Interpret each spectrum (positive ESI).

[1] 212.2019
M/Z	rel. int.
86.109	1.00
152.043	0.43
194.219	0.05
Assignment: Composition C13H26NO+; not identified further. Retention 32.5 min.

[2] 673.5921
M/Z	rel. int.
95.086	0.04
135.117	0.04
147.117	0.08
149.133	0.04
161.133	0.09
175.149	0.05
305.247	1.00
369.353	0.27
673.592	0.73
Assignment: C45H78NaO2+; most likely C45H78O2 as [M+Na]+. No structure assigned. Class: Steroids and steroid derivatives. Retention 29.1 min.
Peak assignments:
95.086 = C7H11+
135.117 = C10H15+
147.117 = C11H15+
149.133 = C11H17+
161.133 = C12H17+
175.149 = C13H19+
305.247 = C18H34NaO2+
369.353 = C27H45+
673.592 = precursor

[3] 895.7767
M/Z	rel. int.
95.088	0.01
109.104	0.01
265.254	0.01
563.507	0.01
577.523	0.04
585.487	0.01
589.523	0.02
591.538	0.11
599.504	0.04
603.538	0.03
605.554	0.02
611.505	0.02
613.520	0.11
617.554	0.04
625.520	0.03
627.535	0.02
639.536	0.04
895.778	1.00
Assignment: C56H104NaO6+; most likely C56H104O6 as [M+Na]+. No structure assigned. Retention 28.5 min.
Peak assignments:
265.254 = C18H33O+
563.507 = C36H67O4+
577.523 = C37H69O4+
585.487 = C36H66NaO4+
589.523 = C38H69O4+
591.538 = C38H71O4+
603.538 = C39H71O4+
605.554 = C39H73O4+
611.505 = C38H68NaO4+
617.554 = C40H73O4+
625.520 = C39H70NaO4+
627.535 = C39H72NaO4+
639.536 = C40H72NaO4+
895.778 = precursor

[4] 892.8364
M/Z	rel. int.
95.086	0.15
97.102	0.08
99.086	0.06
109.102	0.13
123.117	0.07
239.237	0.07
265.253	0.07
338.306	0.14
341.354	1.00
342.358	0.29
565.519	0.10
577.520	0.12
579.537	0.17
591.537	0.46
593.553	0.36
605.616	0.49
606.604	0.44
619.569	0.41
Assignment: Lipid: TG 53:1 (C56H106O6, [M+NH4]+). Sum composition; the individual chains are not resolved. Retention 28.9 min.
Peak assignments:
95.086 = C7H11+
97.102 = C7H13+
109.102 = C8H13+
123.117 = C9H15+
239.237 = C16H31O+
265.253 = C18H33O+
338.306 = C21H40NO2+
577.520 = C37H69O4+
579.537 = C37H71O4+
591.537 = C38H71O4+
593.553 = C38H73O4+
619.569 = C40H75O4+

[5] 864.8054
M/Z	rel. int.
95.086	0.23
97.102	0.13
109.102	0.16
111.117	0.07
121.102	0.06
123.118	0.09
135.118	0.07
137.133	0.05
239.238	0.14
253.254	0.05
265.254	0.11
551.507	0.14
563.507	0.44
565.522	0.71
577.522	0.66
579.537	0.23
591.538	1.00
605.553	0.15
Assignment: [M+NH4]+ of TG 51:1, C54H102O6 (rule-based lipid annotation). Sum composition; the individual chains are not resolved. Retention 28.5 min.
Peak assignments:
95.086 = C7H11+
97.102 = C7H13+
109.102 = C8H13+
111.117 = C8H15+
121.102 = C9H13+
123.118 = C9H15+
135.118 = C10H15+
137.133 = C10H17+
239.238 = C16H31O+
253.254 = C17H33O+
265.254 = C18H33O+
551.507 = C35H67O4+
563.507 = C36H67O4+
565.522 = C36H69O4+
577.522 = C37H69O4+
579.537 = C37H71O4+
591.538 = C38H71O4+
605.553 = C39H73O4+

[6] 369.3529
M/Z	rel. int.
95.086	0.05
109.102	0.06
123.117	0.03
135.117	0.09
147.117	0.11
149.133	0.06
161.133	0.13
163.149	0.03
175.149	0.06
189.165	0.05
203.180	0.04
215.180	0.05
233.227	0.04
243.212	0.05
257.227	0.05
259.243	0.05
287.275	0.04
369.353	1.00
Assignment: Composition C27H45+; not identified further. Retention 29.1 min.
Peak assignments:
95.086 = C7H11+
109.102 = C8H13+
123.117 = C9H15+
135.117 = C10H15+
147.117 = C11H15+
149.133 = C11H17+
161.133 = C12H17+
163.149 = C12H19+
175.149 = C13H19+
189.165 = C14H21+
203.180 = C15H23+
215.180 = C16H23+
233.227 = C17H29+
243.212 = C18H27+
257.227 = C19H29+
259.243 = C19H31+
287.275 = C21H35+ (C6H10 lost)
369.353 = precursor

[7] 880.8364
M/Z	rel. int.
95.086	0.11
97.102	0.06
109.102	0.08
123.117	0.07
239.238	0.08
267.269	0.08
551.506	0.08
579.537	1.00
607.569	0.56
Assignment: Level 3: TG 52:0 | C55H106O6 | [M+NH4]+. Sum composition; the individual chains are not resolved. Retention 29.2 min.
Peak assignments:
95.086 = C7H11+
97.102 = C7H13+
109.102 = C8H13+
123.117 = C9H15+
239.238 = C16H31O+
267.269 = C18H35O+
551.506 = C35H67O4+
579.537 = C37H71O4+
607.569 = C39H75O4+

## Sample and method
Source: Homo sapiens
MS platform: LTQ Orbitrap Velos
Material: cells
Time: 48 h
Strain: HEK293T
Treatment: viral protein orf10 plasmid
Title: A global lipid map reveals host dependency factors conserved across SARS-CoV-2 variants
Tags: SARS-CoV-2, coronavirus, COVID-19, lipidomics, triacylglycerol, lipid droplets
